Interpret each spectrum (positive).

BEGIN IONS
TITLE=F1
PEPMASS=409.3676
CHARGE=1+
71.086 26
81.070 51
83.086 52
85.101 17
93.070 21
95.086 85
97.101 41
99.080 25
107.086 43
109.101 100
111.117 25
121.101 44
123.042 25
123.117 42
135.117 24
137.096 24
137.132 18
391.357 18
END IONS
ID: Composition C26H49O3+; not identified further. Confidence 0.99. Elutes at 817 s.
Annotated peaks: 391.357: C26H47O2+; 137.132: C10H17+; 137.096: C9H13O+; 135.117: C10H15+; 123.117: C9H15+; 121.101: C9H13+; 111.117: C8H15+; 109.101: C8H13+; 107.086: C8H11+; 99.080: C6H11O+; 97.101: C7H13+; 95.086: C7H11+; 93.070: C7H9+; 85.101: C6H13+; 83.086: C6H11+; 81.070: C6H9+; 71.086: C5H11+

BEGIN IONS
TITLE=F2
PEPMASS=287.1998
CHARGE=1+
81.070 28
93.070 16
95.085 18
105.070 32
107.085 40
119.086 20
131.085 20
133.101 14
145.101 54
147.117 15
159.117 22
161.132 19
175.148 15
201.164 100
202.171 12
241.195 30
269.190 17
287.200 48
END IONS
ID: Composition C19H27O2+; not identified further. Confidence 1.00. Elutes at 817 s.
Annotated peaks: 287.200: C19H27O2+ precursor; 269.190: C19H25O+; 241.195: C18H25+; 202.171: C15H22+•; 201.164: C15H21+; 175.148: C13H19+; 161.132: C12H17+; 159.117: C12H15+; 147.117: C11H15+; 145.101: C11H13+; 133.101: C10H13+; 131.085: C10H11+; 119.086: C9H11+; 107.085: C8H11+; 105.070: C8H9+; 95.085: C7H11+; 93.070: C7H9+; 81.070: C6H9+

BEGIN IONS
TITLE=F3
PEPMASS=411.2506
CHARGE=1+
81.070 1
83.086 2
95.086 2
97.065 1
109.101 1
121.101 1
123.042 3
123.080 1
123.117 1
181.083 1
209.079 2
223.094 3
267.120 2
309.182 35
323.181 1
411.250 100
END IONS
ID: Ion C24H36NaO4+, likely [M+Na]+ of C24H36O4; structure open. Confidence 0.98. Elutes at 819 s.
Ranked candidates for C24H36O4 [M+Na]+: CCC(C)C(=O)OC1CC(C)C=C2C=CC(C)C(CCC3CCCC(=O)O3)C21 (0.29); CC(C)CC(=O)OC1CC=C(C2(C)CCCC(C)(C)C2)C2CC3C(=O)OC3C12 (0.11); CCC(C)C(=O)OC1CCC=C2C=CC(C)C(CCC3CC(C)CC(=O)O3)C21 (0.09); C=C1CC(O)CC(CCC2C(C)C=CC3=CCCC(OC(=O)C(C)CC)C32)O1 (0.05); something else (0.46)
Annotated peaks: 411.250: C24H36NaO4+ precursor; 309.182: C19H26NaO2+; 223.094: C10H16NaO4+; 209.079: C9H14NaO4+; 123.080: C8H11O+; 123.042: C5H8NaO2+; 95.086: C7H11+; 83.086: C6H11+

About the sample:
Species: Ampelomyces
Mass spectrometer: Q Exactive
Study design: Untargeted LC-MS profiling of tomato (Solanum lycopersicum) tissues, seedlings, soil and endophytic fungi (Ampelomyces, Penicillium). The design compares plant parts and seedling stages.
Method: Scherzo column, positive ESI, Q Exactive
Extract: methanol-water (1:1)
Material: fungal Mycelia
Dataset: Tomato Endophyte Positive Mode
Repository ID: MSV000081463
